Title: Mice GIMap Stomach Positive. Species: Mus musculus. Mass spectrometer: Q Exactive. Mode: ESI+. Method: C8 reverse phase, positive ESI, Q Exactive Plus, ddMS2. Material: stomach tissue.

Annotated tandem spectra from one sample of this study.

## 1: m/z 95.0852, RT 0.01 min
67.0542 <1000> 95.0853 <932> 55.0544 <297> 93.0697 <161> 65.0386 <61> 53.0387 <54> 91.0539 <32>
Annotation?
Composition C7H11+; not identified further. Confidence 1.00.
Annotated peaks: 95.0853 precursor; 67.0542 C5H7+ (C2H4 lost); 65.0386 C5H5+ (C2H6 lost); 55.0544 C4H7+ (C3H4 lost); 53.0387 C4H5+ (C3H6 lost)

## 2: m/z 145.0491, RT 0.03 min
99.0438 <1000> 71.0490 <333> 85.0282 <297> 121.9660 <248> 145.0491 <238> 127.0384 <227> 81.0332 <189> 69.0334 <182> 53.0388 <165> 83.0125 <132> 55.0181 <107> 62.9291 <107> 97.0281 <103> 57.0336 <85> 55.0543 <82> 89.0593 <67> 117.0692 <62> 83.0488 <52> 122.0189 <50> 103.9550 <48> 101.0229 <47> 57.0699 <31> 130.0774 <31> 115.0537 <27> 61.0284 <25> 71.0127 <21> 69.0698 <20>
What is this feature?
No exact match. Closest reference: Monomethyl glutaric acid, COC(=O)CCCC(=O)O ([M+H-H2O]+ 129.0546), shifted by +15.9949 (+O). That gives C6H9O4+. The scaffold is a hypothesis.
Annotated peaks: 145.0491 precursor; 127.0384 C6H7O3+ (H2O lost); 101.0229 C4H5O3+ (C2H4O lost); 99.0438 C5H7O2+ (CH2O2 lost); 97.0281 C5H5O2+ (CH4O2 lost); 85.0282 C4H5O2+ (C2H4O2 lost); 83.0488 C5H7O+ (CH2O3 lost); 81.0332 C5H5O+ (CH2O2 + H2O lost); 71.0490 C4H7O+ (C2H2O3 lost); 71.0127 C3H3O2+ (C3H6O2 lost); 69.0334 C4H5O+ (C2H4O3 lost); 61.0284 C2H5O2+ (C4H4O2 lost); 57.0336 C3H5O+ (C3H4O3 lost); 55.0543 C4H7+ (C2H2O4 lost); 55.0181 C3H3O+ (C3H6O3 lost); 53.0388 C4H5+ (C2H4O4 lost)

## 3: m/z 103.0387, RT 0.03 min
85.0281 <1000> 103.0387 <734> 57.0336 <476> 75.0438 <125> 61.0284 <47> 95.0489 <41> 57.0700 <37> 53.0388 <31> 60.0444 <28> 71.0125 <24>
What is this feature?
Likely formula C4H6O3 ([M+H]+, ion C4H7O3+). Confidence 0.98.
Structure candidates for C4H6O3 [M+H]+, most likely first: 2-Oxobutyric acid, CCC(=O)C(=O)O: 0.12; 3-hydroxy-2-methoxyprop-2-enal, COC(C=O)=CO: 0.10; Methyl pyruvate, COC(=O)C(C)=O: 0.05; Acetoacetic acid, CC(=O)CC(=O)O: 0.04; something else: 0.69
Annotated peaks: 103.0387 precursor; 85.0281 C4H5O2+ (H2O lost); 75.0438 C3H7O2+ (CO lost); 61.0284 C2H5O2+ (C2H2O lost); 57.0336 C3H5O+ (CH2O2 lost)

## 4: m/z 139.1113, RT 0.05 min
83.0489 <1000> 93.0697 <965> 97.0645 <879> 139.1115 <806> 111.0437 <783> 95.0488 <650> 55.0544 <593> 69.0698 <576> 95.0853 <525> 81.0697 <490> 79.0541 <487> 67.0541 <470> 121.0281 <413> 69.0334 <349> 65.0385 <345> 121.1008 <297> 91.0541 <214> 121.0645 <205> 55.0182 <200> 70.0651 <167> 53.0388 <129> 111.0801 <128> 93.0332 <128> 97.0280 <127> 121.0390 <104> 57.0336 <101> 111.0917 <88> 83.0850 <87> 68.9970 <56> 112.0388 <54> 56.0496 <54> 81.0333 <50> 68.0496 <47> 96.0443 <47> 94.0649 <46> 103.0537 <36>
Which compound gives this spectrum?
Level 4: C9H15O+.
Annotated peaks: 139.1115 precursor; 121.1008 C9H13+ (H2O lost); 111.0801 C7H11O+ (C2H4 lost); 97.0645 C6H9O+ (C3H6 lost); 95.0853 C7H11+ (C2H4O lost); 95.0488 C6H7O+ (C3H8 lost); 93.0697 C7H9+ (C2H6O lost); 91.0541 C7H7+ (C2H8O lost); 83.0850 C6H11+ (C3H4O lost); 83.0489 C5H7O+ (C4H8 lost); 81.0697 C6H9+ (C3H6O lost); 81.0333 C5H5O+ (C4H10 lost); 79.0541 C6H7+ (C3H8O lost); 69.0698 C5H9+ (C4H6O lost); 69.0334 C4H5O+ (C5H10 lost); 67.0541 C5H7+ (C4H8O lost); 65.0385 C5H5+ (C4H10O lost); 57.0336 C3H5O+ (C6H10 lost); 55.0544 C4H7+ (C5H8O lost); 55.0182 C3H3O+ (C6H12 lost); 53.0388 C4H5+ (C5H10O lost)

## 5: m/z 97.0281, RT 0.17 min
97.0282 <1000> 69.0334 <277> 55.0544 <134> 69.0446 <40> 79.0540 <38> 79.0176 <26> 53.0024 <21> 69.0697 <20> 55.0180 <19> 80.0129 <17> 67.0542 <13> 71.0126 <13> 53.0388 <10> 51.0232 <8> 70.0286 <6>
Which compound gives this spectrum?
Composition C5H5O2+; not identified further. May be an in-source fragment. Confidence 1.00.
Annotated peaks: 97.0282 precursor; 79.0176 C5H3O+ (H2O lost); 71.0126 C3H3O2+ (C2H2 lost); 69.0334 C4H5O+ (CO lost); 55.0180 C3H3O+ (C2H2O lost); 53.0024 C3HO+ (C2H4O lost)

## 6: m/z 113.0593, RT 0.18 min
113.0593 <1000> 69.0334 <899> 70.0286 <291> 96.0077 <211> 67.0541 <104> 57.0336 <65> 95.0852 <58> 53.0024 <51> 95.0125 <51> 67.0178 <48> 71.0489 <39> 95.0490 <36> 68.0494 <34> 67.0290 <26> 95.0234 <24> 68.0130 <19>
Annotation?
Composition C6H9O2+; not identified further. Confidence 1.00.
Structure candidates for C6H10O3 [M+H-H2O]+, most likely first: (Hydroxyethyl)methacrylate, C=C(C)C(=O)OCCO: 0.30; something else: 0.70
Annotated peaks: 113.0593 precursor; 95.0490 C6H7O+ (H2O lost); 71.0489 C4H7O+ (C2H2O lost); 69.0334 C4H5O+ (C2H4O lost); 67.0541 C5H7+ (CH2O2 lost); 67.0178 C4H3O+ (C2H6O lost); 57.0336 C3H5O+ (C3H4O lost); 53.0024 C3HO+ (C3H8O lost)

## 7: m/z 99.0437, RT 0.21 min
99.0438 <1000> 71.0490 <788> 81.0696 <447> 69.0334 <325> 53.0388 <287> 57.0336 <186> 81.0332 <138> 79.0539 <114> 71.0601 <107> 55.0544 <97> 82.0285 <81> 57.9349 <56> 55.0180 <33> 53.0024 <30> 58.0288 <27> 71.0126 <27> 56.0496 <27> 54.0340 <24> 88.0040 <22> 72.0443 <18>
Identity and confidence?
Composition C5H7O2+; not identified further. May be an in-source fragment. Confidence 0.91.
Annotated peaks: 99.0438 precursor; 81.0332 C5H5O+ (H2O lost); 71.0490 C4H7O+ (CO lost); 69.0334 C4H5O+ (CH2O lost); 57.0336 C3H5O+ (C2H2O lost); 55.0544 C4H7+ (CO2 lost); 55.0180 C3H3O+ (C2H4O lost); 53.0388 C4H5+ (CH2O2 lost)

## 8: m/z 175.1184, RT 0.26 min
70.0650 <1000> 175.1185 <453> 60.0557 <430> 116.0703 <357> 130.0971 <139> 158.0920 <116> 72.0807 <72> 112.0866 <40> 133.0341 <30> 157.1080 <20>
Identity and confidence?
Level 2: Arginine | C6H14N4O2 | [M+H]+ | N=C(N)NCCCC(N)C(=O)O. Belongs to Organic acids and derivatives > Carboxylic acids and derivatives.
Annotated peaks: 175.1185 precursor; 158.0920 C6H12N3O2+ (NH3 lost); 130.0971 C5H12N3O+ (CH3NO lost); 116.0703 C5H10NO2+ (*CCCC(N)C(=O)O); 112.0866 C5H10N3+ (CH5NO2 lost); 72.0807 C4H10N+ (C2H5N3O2 lost); 70.0650 C4H8N+ (C2H7N3O2 lost)

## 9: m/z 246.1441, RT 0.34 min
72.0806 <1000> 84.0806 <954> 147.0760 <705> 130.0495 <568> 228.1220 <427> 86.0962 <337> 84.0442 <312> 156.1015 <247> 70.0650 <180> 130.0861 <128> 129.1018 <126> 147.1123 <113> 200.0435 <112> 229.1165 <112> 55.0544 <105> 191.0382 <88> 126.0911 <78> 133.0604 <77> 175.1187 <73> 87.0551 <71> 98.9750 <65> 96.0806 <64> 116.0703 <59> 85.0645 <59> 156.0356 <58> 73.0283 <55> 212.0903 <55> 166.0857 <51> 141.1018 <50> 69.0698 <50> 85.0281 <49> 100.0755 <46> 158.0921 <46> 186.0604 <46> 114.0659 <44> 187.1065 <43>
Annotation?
Likely formula C10H19N3O4 ([M+H]+, ion C10H20N3O4+). Class: Carboxylic acids and derivatives. Confidence 0.92.
Annotated peaks: 187.1065 C8H15N2O3+ (C2H5NO lost); 166.0857 C9H12NO2+ (CH8N2O2 lost); 158.0921 C6H12N3O2+ (C4H8O2 lost); 156.1015 C8H14NO2+ (C2H6N2O2 lost); 147.1123 C6H15N2O2+ (C4H5NO2 lost); 147.0760 C5H11N2O3+ (C5H9NO lost); 141.1018 C7H13N2O+ (C3H7NO3 lost); 133.0604 C4H9N2O3+ (C6H11NO lost); 130.0861 C6H12NO2+ (C4H8N2O2 lost); 130.0495 C5H8NO3+ (C5H12N2O lost); 129.1018 C6H13N2O+ (C4H7NO3 lost); 126.0911 C7H12NO+ (C3H8N2O3 lost); 116.0703 C5H10NO2+ (C5H10N2O2 lost); 114.0659 C4H8N3O+ (C6H12O3 lost); 100.0755 C5H10NO+ (C5H10N2O3 lost); 96.0806 C6H10N+ (C4H10N2O4 lost); 87.0551 C3H7N2O+ (C7H13NO3 lost); 86.0962 C5H12N+ (C5H8N2O4 lost); 85.0645 C5H9O+ (C5H11N3O3 lost); 85.0281 C4H5O2+ (C6H15N3O2 lost); 84.0806 C5H10N+ (C5H10N2O4 lost); 84.0442 C4H6NO+ (C6H14N2O3 lost); 73.0283 C3H5O2+ (C7H15N3O2 lost); 72.0806 C4H10N+ (C6H10N2O4 lost); 70.0650 C4H8N+ (C6H12N2O4 lost); 69.0698 C5H9+ (C5H11N3O4 lost); 55.0544 C4H7+ (C6H13N3O4 lost)

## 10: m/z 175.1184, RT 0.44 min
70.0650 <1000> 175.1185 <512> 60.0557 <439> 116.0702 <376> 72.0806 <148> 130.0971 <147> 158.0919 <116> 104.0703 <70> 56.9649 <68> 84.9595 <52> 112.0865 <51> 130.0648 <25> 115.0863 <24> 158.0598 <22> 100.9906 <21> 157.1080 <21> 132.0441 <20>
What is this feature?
Neutral formula C6H14N4O2 ([M+H]+); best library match Arginine, SMILES N=C(N)NCCCC(N)C(=O)O. Compound class: Organic acids and derivatives > Carboxylic acids and derivatives.
Annotated peaks: 175.1185 precursor; 158.0919 C6H12N3O2+ (NH3 lost); 130.0971 C5H12N3O+ (CH3NO lost); 116.0702 C5H10NO2+ (*CCCC(N)C(=O)O); 112.0865 C5H10N3+ (CH5NO2 lost); 72.0806 C4H10N+ (C2H5N3O2 lost); 70.0650 C4H8N+ (C2H7N3O2 lost)

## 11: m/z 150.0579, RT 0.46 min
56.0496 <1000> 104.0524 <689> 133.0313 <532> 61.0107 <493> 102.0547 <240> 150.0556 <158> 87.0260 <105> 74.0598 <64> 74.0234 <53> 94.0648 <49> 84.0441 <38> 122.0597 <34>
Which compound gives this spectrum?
C5H11NO2S, seen as [M+H]+. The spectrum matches Methionine, CSCCC(N)C(=O)O (MSI level 2). Regioisomers cannot be ruled out by MS2. Class: Organic acids and derivatives > Carboxylic acids and derivatives.
Annotated peaks: 133.0313 C5H9O2S+ (NH3 lost); 104.0524 C4H10NS+ (CH2O2 lost); 102.0547 C4H8NO2+ (CH4S lost); 87.0260 C4H7S+ (CH5NO2 lost); 84.0441 C4H6NO+ (CH6OS lost); 74.0598 C3H8NO+ (C2H4OS lost); 74.0234 C2H4NO2+ (C3H8S lost); 61.0107 C2H5S+ (C3H7NO2 lost); 56.0496 C3H6N+ (C2H6O2S lost)

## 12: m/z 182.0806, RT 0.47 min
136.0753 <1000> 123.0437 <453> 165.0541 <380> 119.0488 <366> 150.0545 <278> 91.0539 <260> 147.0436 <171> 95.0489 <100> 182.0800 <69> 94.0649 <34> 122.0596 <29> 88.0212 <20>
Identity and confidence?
Composition C9H12NO3+; not identified further. Class: Carboxylic acids and derivatives. May be an in-source fragment. Confidence 1.00.
Annotated peaks: 182.0800 precursor; 165.0541 C9H9O3+ (NH3 lost); 150.0545 C8H8NO2+ (CH4O lost); 147.0436 C9H7O2+ (H2O + NH3 lost); 136.0753 C8H10NO+ (CH2O2 lost); 123.0437 C7H7O2+ (C2H5NO lost); 119.0488 C8H7O+ (CH5NO2 lost); 95.0489 C6H7O+ (C3H5NO2 lost); 91.0539 C7H7+ (C2H5NO3 lost)

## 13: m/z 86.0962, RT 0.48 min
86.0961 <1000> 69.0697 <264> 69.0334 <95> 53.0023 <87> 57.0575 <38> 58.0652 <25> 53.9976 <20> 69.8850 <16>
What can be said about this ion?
Composition C5H12N+; not identified further. May be an in-source fragment. Confidence 1.00.
Annotated peaks: 86.0961 precursor; 69.0697 C5H9+ (NH3 lost); 58.0652 C3H8N+ (C2H4 lost)

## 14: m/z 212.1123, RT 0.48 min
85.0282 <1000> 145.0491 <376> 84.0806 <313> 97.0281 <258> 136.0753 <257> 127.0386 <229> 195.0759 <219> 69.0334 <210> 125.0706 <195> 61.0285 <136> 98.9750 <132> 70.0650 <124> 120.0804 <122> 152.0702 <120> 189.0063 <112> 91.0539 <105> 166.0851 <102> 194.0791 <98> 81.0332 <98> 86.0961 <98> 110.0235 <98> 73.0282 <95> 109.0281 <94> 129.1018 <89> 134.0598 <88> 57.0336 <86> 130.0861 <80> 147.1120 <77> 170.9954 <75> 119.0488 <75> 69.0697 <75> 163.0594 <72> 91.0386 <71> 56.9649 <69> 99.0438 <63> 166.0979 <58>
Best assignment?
Composition C7H18NO6+; not identified further. Class: Organooxygen compounds. Confidence 1.00.
Annotated peaks: 163.0594 C6H11O5+ (CH7NO lost); 145.0491 C6H9O4+ (CH9NO2 lost); 127.0386 C6H7O3+ (CH11NO3 lost); 109.0281 C6H5O2+ (CH13NO4 lost); 99.0438 C5H7O2+ (C2H11NO4 lost); 97.0281 C5H5O2+ (C2H13NO4 lost); 91.0386 C3H7O3+ (C4H11NO3 lost); 85.0282 C4H5O2+ (C3H13NO4 lost); 81.0332 C5H5O+ (C2H13NO5 lost); 73.0282 C3H5O2+ (C4H13NO4 lost); 69.0697 C5H9+ (C2H9NO6 lost); 69.0334 C4H5O+ (C3H13NO5 lost); 61.0285 C2H5O2+ (C5H13NO4 lost); 57.0336 C3H5O+ (C4H13NO5 lost)

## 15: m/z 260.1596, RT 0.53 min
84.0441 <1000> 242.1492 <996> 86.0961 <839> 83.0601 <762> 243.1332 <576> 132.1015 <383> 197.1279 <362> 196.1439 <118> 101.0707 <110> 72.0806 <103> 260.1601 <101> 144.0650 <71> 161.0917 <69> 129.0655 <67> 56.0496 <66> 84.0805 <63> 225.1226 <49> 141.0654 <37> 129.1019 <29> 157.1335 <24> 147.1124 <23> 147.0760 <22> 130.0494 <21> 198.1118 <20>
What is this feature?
Likely formula C11H21N3O4 ([M+H]+, ion C11H22N3O4+). Class: Carboxylic acids and derivatives. Confidence 0.97.
Structure candidates for C11H21N3O4 [M+H]+, most likely first: Gln-Ile, CCC(C)C(NC(=O)C(N)CCC(N)=O)C(=O)O: 0.10; Gln-Leu, CC(C)CC(NC(=O)C(N)CCC(N)=O)C(=O)O: 0.06; something else: 0.84
Annotated peaks: 260.1601 precursor; 243.1332 C11H19N2O4+ (NH3 lost); 242.1492 C11H20N3O3+ (H2O lost); 225.1226 C11H17N2O3+ (H2O + NH3 lost); 197.1279 C10H17N2O2+ (CH5NO2 lost); 196.1439 C10H18N3O+ (CH2O2 + H2O lost); 161.0917 C6H13N2O3+ (C5H9NO lost); 144.0650 C6H10NO3+ (C5H12N2O lost); 132.1015 C6H14NO2+ (C5H8N2O2 lost); 129.0655 C5H9N2O2+ (C6H13NO2 lost); 101.0707 C4H9N2O+ (C7H13NO3 lost); 86.0961 C5H12N+ (C6H10N2O4 lost); 84.0805 C5H10N+ (C6H12N2O4 lost); 84.0441 C4H6NO+ (C7H16N2O3 lost); 83.0601 C4H7N2+ (C7H15NO4 lost); 72.0806 C4H10N+ (C7H12N2O4 lost); 56.0496 C3H6N+

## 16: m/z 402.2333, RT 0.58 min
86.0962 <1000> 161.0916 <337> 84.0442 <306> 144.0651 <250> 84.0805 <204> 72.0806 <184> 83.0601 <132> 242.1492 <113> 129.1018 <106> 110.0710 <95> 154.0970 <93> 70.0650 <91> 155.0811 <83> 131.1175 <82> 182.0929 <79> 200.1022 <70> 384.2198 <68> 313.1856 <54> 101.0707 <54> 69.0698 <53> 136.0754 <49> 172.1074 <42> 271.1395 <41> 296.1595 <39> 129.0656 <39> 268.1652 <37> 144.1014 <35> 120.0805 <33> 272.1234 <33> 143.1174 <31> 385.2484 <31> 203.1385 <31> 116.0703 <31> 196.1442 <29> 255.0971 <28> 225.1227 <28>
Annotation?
Likely formula C17H31N5O6 ([M+H]+, ion C17H32N5O6+). Class: Polypeptides. Confidence 0.98.
Annotated peaks: 313.1856 C14H25N4O4+ (C3H7NO2 lost); 271.1395 C11H19N4O4+ (C6H13NO2 lost); 242.1492 C11H20N3O3+ (C6H12N2O3 lost); 200.1022 C8H14N3O3+; 172.1074 C7H14N3O2+; 161.0916 C6H13N2O3+; 155.0811 C7H11N2O2+; 154.0970 C7H12N3O+; 144.0651 C6H10NO3+; 136.0754 C8H10NO+; 131.1175 C6H15N2O+; 129.1018 C6H13N2O+; 110.0710 C5H8N3+; 101.0707 C4H9N2O+; 86.0962 C5H12N+; 84.0805 C5H10N+; 84.0442 C4H6NO+; 83.0601 C4H7N2+; 72.0806 C4H10N+; 70.0650 C4H8N+; 69.0698 C5H9+

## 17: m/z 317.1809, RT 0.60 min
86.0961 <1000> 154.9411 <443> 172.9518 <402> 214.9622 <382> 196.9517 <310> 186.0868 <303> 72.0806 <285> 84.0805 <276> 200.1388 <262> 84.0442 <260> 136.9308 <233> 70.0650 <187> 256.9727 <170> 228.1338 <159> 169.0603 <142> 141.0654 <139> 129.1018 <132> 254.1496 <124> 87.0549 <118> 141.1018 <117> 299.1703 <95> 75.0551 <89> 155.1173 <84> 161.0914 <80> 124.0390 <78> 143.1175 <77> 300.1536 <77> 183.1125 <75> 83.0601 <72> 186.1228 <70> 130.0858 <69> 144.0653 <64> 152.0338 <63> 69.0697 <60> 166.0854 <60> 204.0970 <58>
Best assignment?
Likely formula C13H24N4O5 ([M+H]+, ion C13H25N4O5+). Confidence 0.97.
Annotated peaks: 300.1536 C13H22N3O5+ (NH3 lost); 299.1703 C13H23N4O4+ (H2O lost); 254.1496 C12H20N3O3+ (CH5NO2 lost); 228.1338 C10H18N3O3+ (C3H7NO2 lost); 204.0970 C7H14N3O4+ (C6H11NO lost); 200.1388 C9H18N3O2+ (C4H7NO3 lost); 186.1228 C8H16N3O2+ (C5H9NO3 lost); 186.0868 C7H12N3O3+ (C6H13NO2 lost); 183.1125 C9H15N2O2+ (C4H10N2O3 lost); 169.0603 C7H9N2O3+ (C6H16N2O2 lost); 166.0854 C9H12NO2+ (C4H13N3O3 lost); 161.0914 C6H13N2O3+ (C7H12N2O2 lost); 155.1173 C8H15N2O+ (C5H10N2O4 lost); 152.0338 C7H6NO3+ (C6H19N3O2 lost); 144.0653 C6H10NO3+ (C7H15N3O2 lost); 143.1175 C7H15N2O+ (C6H10N2O4 lost); 141.1018 C7H13N2O+ (C6H12N2O4 lost); 141.0654 C6H9N2O2+ (C7H16N2O3 lost); 130.0858 C6H12NO2+ (C7H13N3O3 lost); 129.1018 C6H13N2O+ (C7H12N2O4 lost); 124.0390 C6H6NO2+ (C7H19N3O3 lost); 87.0549 C3H7N2O+; 86.0961 C5H12N+; 84.0805 C5H10N+; 84.0442 C4H6NO+; 83.0601 C4H7N2+; 75.0551 C2H7N2O+; 72.0806 C4H10N+; 70.0650 C4H8N+; 69.0697 C5H9+

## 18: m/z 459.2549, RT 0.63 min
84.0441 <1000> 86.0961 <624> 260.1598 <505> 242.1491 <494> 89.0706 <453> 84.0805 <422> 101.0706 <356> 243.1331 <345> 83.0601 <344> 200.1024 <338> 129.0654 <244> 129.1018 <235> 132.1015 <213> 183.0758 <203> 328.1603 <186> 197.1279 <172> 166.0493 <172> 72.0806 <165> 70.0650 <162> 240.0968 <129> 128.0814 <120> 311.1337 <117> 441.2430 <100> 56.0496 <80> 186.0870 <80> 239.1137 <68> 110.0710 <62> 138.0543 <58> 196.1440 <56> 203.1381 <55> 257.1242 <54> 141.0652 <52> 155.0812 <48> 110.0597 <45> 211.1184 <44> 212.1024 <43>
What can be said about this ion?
Likely formula C19H34N6O7 ([M+H]+, ion C19H35N6O7+). Class: Polypeptides. Confidence 0.99.
Structure candidates for C19H34N6O7 [M+H]+, most likely first: CC(C)CC(NC(=O)C(CCC(N)=O)NC(=O)C(CCC(N)=O)NC(=O)C(C)N)C(=O)O (in silico): 0.15; CCC(C)C(NC(=O)C(CCC(N)=O)NC(=O)C(CCC(N)=O)NC(=O)C(C)N)C(=O)O (in silico): 0.05; something else: 0.80
Annotated peaks: 441.2430 C19H33N6O6+ (H2O lost); 328.1603 C13H22N5O5+ (C6H13NO2 lost); 311.1337 C13H19N4O5+ (C6H16N2O2 lost); 260.1598 C11H22N3O4+ (C8H13N3O3 lost); 257.1242 C10H17N4O4+; 243.1331 C11H19N2O4+; 242.1491 C11H20N3O3+; 240.0968 C10H14N3O4+; 239.1137 C10H15N4O3+; 212.1024 C9H14N3O3+; 211.1184 C9H15N4O2+; 203.1381 C9H19N2O3+; 200.1024 C8H14N3O3+; 197.1279 C10H17N2O2+; 196.1440 C10H18N3O+; 186.0870 C7H12N3O3+; 183.0758 C8H11N2O3+; 166.0493 C8H8NO3+; 155.0812 C7H11N2O2+; 141.0652 C6H9N2O2+; 138.0543 C7H8NO2+; 132.1015 C6H14NO2+; 129.1018 C6H13N2O+; 129.0654 C5H9N2O2+; 128.0814 C5H10N3O+; 110.0710 C5H8N3+; 110.0597 C6H8NO+; 101.0706 C4H9N2O+; 89.0706 C3H9N2O+; 86.0961 C5H12N+; 84.0805 C5H10N+; 84.0441 C4H6NO+; 83.0601 C4H7N2+; 72.0806 C4H10N+; 70.0650 C4H8N+; 56.0496 C3H6N+
